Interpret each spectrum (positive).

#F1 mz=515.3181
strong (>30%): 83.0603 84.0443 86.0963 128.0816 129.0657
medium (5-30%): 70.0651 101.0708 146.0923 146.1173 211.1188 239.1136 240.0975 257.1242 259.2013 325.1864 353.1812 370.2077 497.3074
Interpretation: Likely formula C23H42N6O7 ([M+H]+, ion C23H43N6O7+). tR 2.4 min.
Fragment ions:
- 70.0651 C4H8N+
- 83.0603 C4H7N2+
- 84.0443 C4H6NO+
- 86.0963 C5H12N+
- 101.0708 C4H9N2O+
- 128.0816 C5H10N3O+
- 129.0657 C5H9N2O2+
- 146.0923 C5H12N3O2+
- 146.1173 C7H16NO2+
- 211.1188 C9H15N4O2+
- 239.1136 C10H15N4O3+
- 240.0975 C10H14N3O4+
- 257.1242 C10H17N4O4+
- 259.2013 C13H27N2O3+
- 325.1864 C15H25N4O4+
- 353.1812 C16H25N4O5+
- 370.2077 C16H28N5O5+
- 497.3074 C23H41N6O6+ loss of H2O

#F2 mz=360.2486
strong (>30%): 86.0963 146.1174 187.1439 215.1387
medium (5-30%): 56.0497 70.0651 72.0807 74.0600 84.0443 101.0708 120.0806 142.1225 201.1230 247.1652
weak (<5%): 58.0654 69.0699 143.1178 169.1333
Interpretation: Likely formula C17H33N3O5 ([M+H]+, ion C17H34N3O5+). Class: Polypeptides. tR 2.4 min.
Fragment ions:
- 56.0497 C3H6N+
- 69.0699 C5H9+
- 70.0651 C4H8N+
- 72.0807 C4H10N+
- 74.0600 C3H8NO+
- 84.0443 C4H6NO+
- 86.0963 C5H12N+
- 101.0708 C4H9N2O+
- 120.0806 C8H10N+
- 142.1225 C8H16NO+
- 146.1174 C7H16NO2+
- 187.1439 C9H19N2O2+
- 201.1230 C9H17N2O3+
- 215.1387 C10H19N2O3+
- 247.1652 C11H23N2O4+

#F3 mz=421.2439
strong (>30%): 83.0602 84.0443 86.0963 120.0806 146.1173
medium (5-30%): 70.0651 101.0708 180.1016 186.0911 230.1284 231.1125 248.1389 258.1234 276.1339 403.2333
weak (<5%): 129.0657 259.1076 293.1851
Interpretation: Likely formula C21H32N4O5 ([M+H]+, ion C21H33N4O5+). tR 2.4 min.
Fragment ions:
- 70.0651 C4H8N+
- 83.0602 C4H7N2+
- 84.0443 C4H6NO+
- 86.0963 C5H12N+
- 101.0708 C4H9N2O+
- 120.0806 C8H10N+
- 129.0657 C5H9N2O2+
- 146.1173 C7H16NO2+
- 180.1016 C10H14NO2+
- 186.0911 C12H12NO+
- 230.1284 C13H16N3O+
- 231.1125 C13H15N2O2+
- 248.1389 C13H18N3O2+
- 258.1234 C14H16N3O2+
- 259.1076 C14H15N2O3+
- 276.1339 C14H18N3O3+
- 293.1851 C16H25N2O3+
- 403.2333 C21H31N4O4+ loss of H2O
Candidates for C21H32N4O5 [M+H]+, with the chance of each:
- COC(=O)C(CC(C)C)NC(=O)C(Cc1ccccc1)NC(=O)C(N)CCC(N)=O (in silico), p=12%
- CCC(C)C(NC(=O)C(Cc1ccccc1)NC(=O)C(N)CCC(N)=O)C(=O)OC (in silico), p=5%
- not listed, p=83%

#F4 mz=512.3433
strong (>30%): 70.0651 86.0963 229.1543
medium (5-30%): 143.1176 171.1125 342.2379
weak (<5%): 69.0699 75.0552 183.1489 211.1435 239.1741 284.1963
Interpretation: Likely formula C25H45N5O6 ([M+H]+, ion C25H46N5O6+). tR 2.4 min.
Fragment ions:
- 70.0651 C4H8N+
- 86.0963 C5H12N+
- 143.1176 C7H15N2O+
- 171.1125 C8H15N2O2+
- 229.1543 C11H21N2O3+
- 342.2379 C17H32N3O4+

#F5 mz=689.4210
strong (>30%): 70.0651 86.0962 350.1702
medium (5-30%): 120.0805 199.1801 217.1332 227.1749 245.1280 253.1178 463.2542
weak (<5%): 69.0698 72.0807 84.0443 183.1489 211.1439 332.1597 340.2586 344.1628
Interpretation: Likely formula C35H56N6O8 ([M+H]+, ion C35H57N6O8+). Class: Polypeptides. tR 2.5 min.
Fragment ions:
- 70.0651 C4H8N+
- 86.0962 C5H12N+
- 120.0805 C8H10N+
- 199.1801 C11H23N2O+
- 217.1332 C13H17N2O+
- 227.1749 C12H23N2O2+
- 245.1280 C14H17N2O2+
- 253.1178 C12H17N2O4+
- 350.1702 C17H24N3O5+
- 463.2542 C23H35N4O6+

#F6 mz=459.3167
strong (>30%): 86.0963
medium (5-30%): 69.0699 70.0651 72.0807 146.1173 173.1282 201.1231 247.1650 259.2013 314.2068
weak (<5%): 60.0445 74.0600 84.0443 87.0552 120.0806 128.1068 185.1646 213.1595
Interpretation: Likely formula C22H42N4O6 ([M+H]+, ion C22H43N4O6+). Class: Polypeptides. tR 2.5 min.
Fragment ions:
- 60.0445 C2H6NO+
- 69.0699 C5H9+
- 70.0651 C4H8N+
- 72.0807 C4H10N+
- 86.0963 C5H12N+
- 120.0806 C8H10N+
- 146.1173 C7H16NO2+
- 173.1282 C8H17N2O2+
- 201.1231 C9H17N2O3+
- 247.1650 C11H23N2O4+
- 259.2013 C13H27N2O3+
- 314.2068 C15H28N3O4+

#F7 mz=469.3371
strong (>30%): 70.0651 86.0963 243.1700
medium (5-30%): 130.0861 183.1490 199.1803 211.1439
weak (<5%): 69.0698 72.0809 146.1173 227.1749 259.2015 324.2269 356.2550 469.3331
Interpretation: Likely formula C24H44N4O5 ([M+H]+, ion C24H45N4O5+). Class: Polypeptides. tR 2.5 min.
Fragment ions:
- 70.0651 C4H8N+
- 86.0963 C5H12N+
- 130.0861 C6H12NO2+
- 146.1173 C7H16NO2+
- 183.1490 C10H19N2O+
- 199.1803 C11H23N2O+
- 211.1439 C11H19N2O2+
- 227.1749 C12H23N2O2+
- 243.1700 C12H23N2O3+
- 469.3331 C24H45N4O5+ precursor

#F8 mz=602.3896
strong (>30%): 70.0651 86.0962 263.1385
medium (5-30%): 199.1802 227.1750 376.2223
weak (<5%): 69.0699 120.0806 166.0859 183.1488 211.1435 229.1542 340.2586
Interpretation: Likely formula C32H51N5O6 ([M+H]+, ion C32H52N5O6+). Class: Polypeptides. tR 2.5 min.
Fragment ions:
- 70.0651 C4H8N+
- 86.0962 C5H12N+
- 199.1802 C11H23N2O+
- 227.1750 C12H23N2O2+
- 263.1385 C14H19N2O3+
- 376.2223 C20H30N3O4+

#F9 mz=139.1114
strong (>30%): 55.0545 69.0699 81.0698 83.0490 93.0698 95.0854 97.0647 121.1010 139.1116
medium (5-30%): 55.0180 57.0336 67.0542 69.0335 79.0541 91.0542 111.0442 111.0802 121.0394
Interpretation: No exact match. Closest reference: Perillaldehyde, C=C(C)C1CC=C(C=O)CC1 ([M+H]+ 151.1117), shifted by -12.0000 (-C). 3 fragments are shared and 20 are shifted. Ion C9H15O+, neutral C9H14O. The scaffold is a hypothesis. tR 2.6 min.
Fragment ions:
- 55.0180 C3H3O+ loss of C6H12
- 55.0545 C4H7+ loss of C5H8O
- 57.0336 C3H5O+ loss of C6H10
- 67.0542 C5H7+ loss of C4H8O
- 69.0335 C4H5O+ loss of C5H10
- 69.0699 C5H9+ loss of C4H6O
- 79.0541 C6H7+ loss of C3H8O
- 81.0698 C6H9+ loss of C3H6O
- 83.0490 C5H7O+ loss of C4H8
- 91.0542 C7H7+ loss of C2H8O
- 93.0698 C7H9+ loss of C2H6O
- 95.0854 C7H11+ loss of C2H4O
- 97.0647 C6H9O+ loss of C3H6
- 111.0802 C7H11O+ loss of C2H4
- 121.1010 C9H13+ loss of H2O
- 139.1116 C9H15O+ precursor

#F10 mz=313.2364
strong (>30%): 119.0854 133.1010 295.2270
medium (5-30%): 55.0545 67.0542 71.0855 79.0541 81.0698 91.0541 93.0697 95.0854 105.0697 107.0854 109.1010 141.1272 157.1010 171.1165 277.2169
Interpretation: Ion formula C18H33O4+; adduct and structure open. tR 2.7 min.
Fragment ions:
- 55.0545 C4H7+
- 67.0542 C5H7+
- 71.0855 C5H11+
- 79.0541 C6H7+
- 81.0698 C6H9+
- 91.0541 C7H7+
- 93.0697 C7H9+
- 95.0854 C7H11+
- 105.0697 C8H9+
- 107.0854 C8H11+
- 109.1010 C8H13+
- 119.0854 C9H11+
- 133.1010 C10H13+
- 141.1272 C9H17O+
- 157.1010 C12H13+
- 171.1165 C13H15+
- 295.2270 C18H31O3+ loss of H2O

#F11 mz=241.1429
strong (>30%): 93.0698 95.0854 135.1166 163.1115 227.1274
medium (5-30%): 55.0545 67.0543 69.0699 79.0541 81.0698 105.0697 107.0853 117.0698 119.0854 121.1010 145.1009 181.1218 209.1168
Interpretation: Likely formula C13H20O4 ([M+H]+, ion C13H21O4+). tR 2.7 min.
Fragment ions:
- 55.0545 C4H7+
- 67.0543 C5H7+
- 69.0699 C5H9+
- 79.0541 C6H7+
- 81.0698 C6H9+
- 93.0698 C7H9+
- 95.0854 C7H11+
- 105.0697 C8H9+
- 107.0853 C8H11+
- 117.0698 C9H9+
- 119.0854 C9H11+
- 121.1010 C9H13+
- 135.1166 C10H15+
- 145.1009 C11H13+ loss of C2H8O4
- 163.1115 C11H15O+ loss of C2H6O3
- 181.1218 C11H17O2+ loss of C2H4O2
- 209.1168 C12H17O3+ loss of CH4O
- 227.1274 C12H19O4+ loss of CH2

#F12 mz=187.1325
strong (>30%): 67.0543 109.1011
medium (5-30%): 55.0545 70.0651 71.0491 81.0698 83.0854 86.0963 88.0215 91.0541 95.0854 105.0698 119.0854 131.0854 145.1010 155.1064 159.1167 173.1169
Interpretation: Likely formula C10H18O3 ([M+H]+, ion C10H19O3+). tR 2.8 min.
Fragment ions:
- 55.0545 C4H7+
- 67.0543 C5H7+
- 71.0491 C4H7O+
- 81.0698 C6H9+
- 83.0854 C6H11+
- 91.0541 C7H7+ loss of C3H12O3
- 95.0854 C7H11+ loss of C3H8O3
- 105.0698 C8H9+ loss of C2H10O3
- 109.1011 C8H13+ loss of C2H6O3
- 119.0854 C9H11+ loss of CH8O3
- 155.1064 C9H15O2+ loss of CH4O
- 173.1169 C9H17O3+ loss of CH2
Candidates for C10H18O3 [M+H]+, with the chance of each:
- Methyl 9-oxononanoate, COC(=O)CCCCCCCC=O, p=17%
- not listed, p=83%

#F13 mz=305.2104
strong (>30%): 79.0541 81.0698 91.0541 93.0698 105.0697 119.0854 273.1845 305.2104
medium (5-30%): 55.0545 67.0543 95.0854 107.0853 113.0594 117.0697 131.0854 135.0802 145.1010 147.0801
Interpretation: Ion formula C19H29O3+; adduct and structure open. tR 2.9 min.
Fragment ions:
- 55.0545 C4H7+
- 67.0543 C5H7+
- 79.0541 C6H7+
- 81.0698 C6H9+
- 91.0541 C7H7+
- 93.0698 C7H9+
- 95.0854 C7H11+
- 105.0697 C8H9+
- 107.0853 C8H11+
- 113.0594 C6H9O2+
- 117.0697 C9H9+
- 119.0854 C9H11+
- 131.0854 C10H11+
- 135.0802 C9H11O+
- 145.1010 C11H13+
- 147.0801 C10H11O+
- 273.1845 C18H25O2+ loss of CH4O
- 305.2104 C19H29O3+ precursor

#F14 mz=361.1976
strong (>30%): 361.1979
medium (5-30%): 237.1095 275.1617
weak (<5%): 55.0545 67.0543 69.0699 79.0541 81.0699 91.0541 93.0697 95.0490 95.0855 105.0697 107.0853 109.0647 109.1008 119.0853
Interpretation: Likely formula C19H30O5 ([M+Na]+, ion C19H30NaO5+). tR 2.9 min.
Fragment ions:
- 55.0545 C4H7+
- 67.0543 C5H7+
- 69.0699 C5H9+
- 79.0541 C6H7+
- 81.0699 C6H9+
- 91.0541 C7H7+
- 93.0697 C7H9+
- 95.0855 C7H11+
- 105.0697 C8H9+
- 107.0853 C8H11+
- 109.1008 C8H13+
- 119.0853 C9H11+
- 237.1095 C11H18NaO4+
- 275.1617 C15H24NaO3+ loss of C4H6O2
- 361.1979 C19H30NaO5+ precursor

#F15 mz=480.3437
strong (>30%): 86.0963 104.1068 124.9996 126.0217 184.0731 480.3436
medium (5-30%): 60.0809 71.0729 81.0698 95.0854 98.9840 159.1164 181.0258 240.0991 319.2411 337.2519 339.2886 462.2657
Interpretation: Tentative: LPC O-16:1 (C24H50NO6P, [M+H]+). (ether lysophosphatidylcholine). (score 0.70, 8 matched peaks). tR 3.0 min.
Fragment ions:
- 60.0809 C3H10N+
- 81.0698 C6H9+
- 86.0963 C5H12N+
- 104.1068 C5H14NO+
- 124.9996 C2H6O4P+
- 181.0258 C5H10O5P+
- 184.0731 C5H15NO4P+
- 240.0991 C8H19NO5P+
- 480.3436 C24H51NO6P+ precursor

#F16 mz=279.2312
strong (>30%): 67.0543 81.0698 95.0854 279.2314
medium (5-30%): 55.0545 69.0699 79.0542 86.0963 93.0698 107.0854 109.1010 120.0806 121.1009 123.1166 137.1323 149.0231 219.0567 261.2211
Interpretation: Lipid FA 18:3 (C18H30O2, [M+H]+), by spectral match. The chain is known only by its carbons and double bonds. Compound class: fatty acid. tR 3.0 min.
Fragment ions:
- 55.0545 C4H7+
- 67.0543 C5H7+
- 69.0699 C5H9+
- 79.0542 C6H7+
- 81.0698 C6H9+
- 93.0698 C7H9+
- 95.0854 C7H11+
- 107.0854 C8H11+
- 109.1010 C8H13+
- 121.1009 C9H13+
- 123.1166 C9H15+
- 137.1323 C10H17+
- 261.2211 C18H29O+ loss of H2O
- 279.2314 C18H31O2+ precursor

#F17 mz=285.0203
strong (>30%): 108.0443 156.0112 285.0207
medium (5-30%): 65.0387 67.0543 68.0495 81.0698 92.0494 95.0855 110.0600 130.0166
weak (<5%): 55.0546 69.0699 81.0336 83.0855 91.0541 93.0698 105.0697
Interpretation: Tentative: Sulfachloropyridazine (C10H9ClN4O2S, [M+H]+), c1cc(S(=O)(=O)Nc2ccc(Cl)nn2)ccc1N, or a close isomer. Class: Benzenoids > Benzene and substituted derivatives. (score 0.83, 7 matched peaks). tR 3.0 min.
Fragment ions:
- 65.0387 C5H5+
- 68.0495 C4H6N+
- 92.0494 C6H6N+
- 108.0443 C6H6NO+
- 110.0600 C6H8NO+
- 130.0166 C4H5ClN3+
- 156.0112 C6H6NO2S+
- 285.0207 C10H10ClN4O2S+ precursor

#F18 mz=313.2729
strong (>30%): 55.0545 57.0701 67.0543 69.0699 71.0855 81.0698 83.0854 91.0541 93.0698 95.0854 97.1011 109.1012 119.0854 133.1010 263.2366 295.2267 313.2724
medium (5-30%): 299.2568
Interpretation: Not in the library, but it fragments like Methyl 12-hydroxyoctadecanoate (CCCCCCC(O)CCCCCCCCCCC(=O)OC) offset by -2.0157 = -H2. 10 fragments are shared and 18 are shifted. Ion C19H37O3+, neutral C19H36O3. Treat the relationship as a lead only. tR 3.1 min.
Fragment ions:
- 55.0545 C4H7+
- 57.0701 C4H9+
- 67.0543 C5H7+
- 69.0699 C5H9+
- 71.0855 C5H11+
- 81.0698 C6H9+
- 83.0854 C6H11+
- 91.0541 C7H7+
- 93.0698 C7H9+
- 95.0854 C7H11+
- 97.1011 C7H13+
- 109.1012 C8H13+
- 119.0854 C9H11+
- 133.1010 C10H13+
- 263.2366 C18H31O+ loss of CH6O2
- 313.2724 C19H37O3+ precursor

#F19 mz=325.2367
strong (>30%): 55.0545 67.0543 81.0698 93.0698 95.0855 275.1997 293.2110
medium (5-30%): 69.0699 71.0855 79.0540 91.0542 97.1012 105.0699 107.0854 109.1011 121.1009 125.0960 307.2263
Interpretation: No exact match. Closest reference: FA 18:2;O3 ([M+H-H2O]+ 311.2217), shifted by +14.0157 (+CH2). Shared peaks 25, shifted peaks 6. Ion formula C19H33O4+. Treat the relationship as a lead only. tR 3.3 min.
Fragment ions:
- 55.0545 C4H7+
- 67.0543 C5H7+
- 69.0699 C5H9+
- 79.0540 C6H7+
- 81.0698 C6H9+
- 91.0542 C7H7+
- 93.0698 C7H9+
- 95.0855 C7H11+
- 97.1012 C7H13+
- 105.0699 C8H9+
- 107.0854 C8H11+
- 109.1011 C8H13+
- 121.1009 C9H13+
- 125.0960 C8H13O+
- 275.1997 C18H27O2+ loss of CH6O2
- 293.2110 C18H29O3+ loss of CH4O
- 307.2263 C19H31O3+ loss of H2O

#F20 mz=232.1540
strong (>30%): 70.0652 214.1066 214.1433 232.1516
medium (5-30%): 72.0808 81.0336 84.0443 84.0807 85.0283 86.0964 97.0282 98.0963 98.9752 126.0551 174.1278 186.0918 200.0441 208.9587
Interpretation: Ion formula C11H22NO4+; adduct and structure open. tR 5.9 min.
Fragment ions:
- 70.0652 C4H8N+
- 72.0808 C4H10N+
- 81.0336 C5H5O+
- 84.0443 C4H6NO+
- 84.0807 C5H10N+
- 85.0283 C4H5O2+
- 86.0964 C5H12N+
- 97.0282 C5H5O2+
- 98.0963 C6H12N+
- 126.0551 C6H8NO2+
- 214.1433 C11H20NO3+ loss of H2O
- 232.1516 C11H22NO4+ precursor

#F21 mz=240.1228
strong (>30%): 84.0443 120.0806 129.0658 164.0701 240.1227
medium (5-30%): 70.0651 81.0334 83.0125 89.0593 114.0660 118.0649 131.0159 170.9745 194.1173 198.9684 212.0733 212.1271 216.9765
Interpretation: Ion formula C12H18NO4+; adduct and structure open. tR 6.1 min.
Fragment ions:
- 70.0651 C4H8N+
- 81.0334 C5H5O+
- 83.0125 C4H3O2+
- 84.0443 C4H6NO+
- 89.0593 C4H9O2+
- 118.0649 C8H8N+
- 120.0806 C8H10N+
- 164.0701 C9H10NO2+ loss of C3H8O2
- 194.1173 C11H16NO2+ loss of CH2O2
- 212.1271 C11H18NO3+ loss of CO
- 240.1227 C12H18NO4+ precursor

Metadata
Sample origin: Mus musculus
Acquired on: Q Exactive
Material: stomach tissue
Method: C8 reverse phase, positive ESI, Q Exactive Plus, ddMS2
Dataset: Mice GIMap Stomach Positive
MassIVE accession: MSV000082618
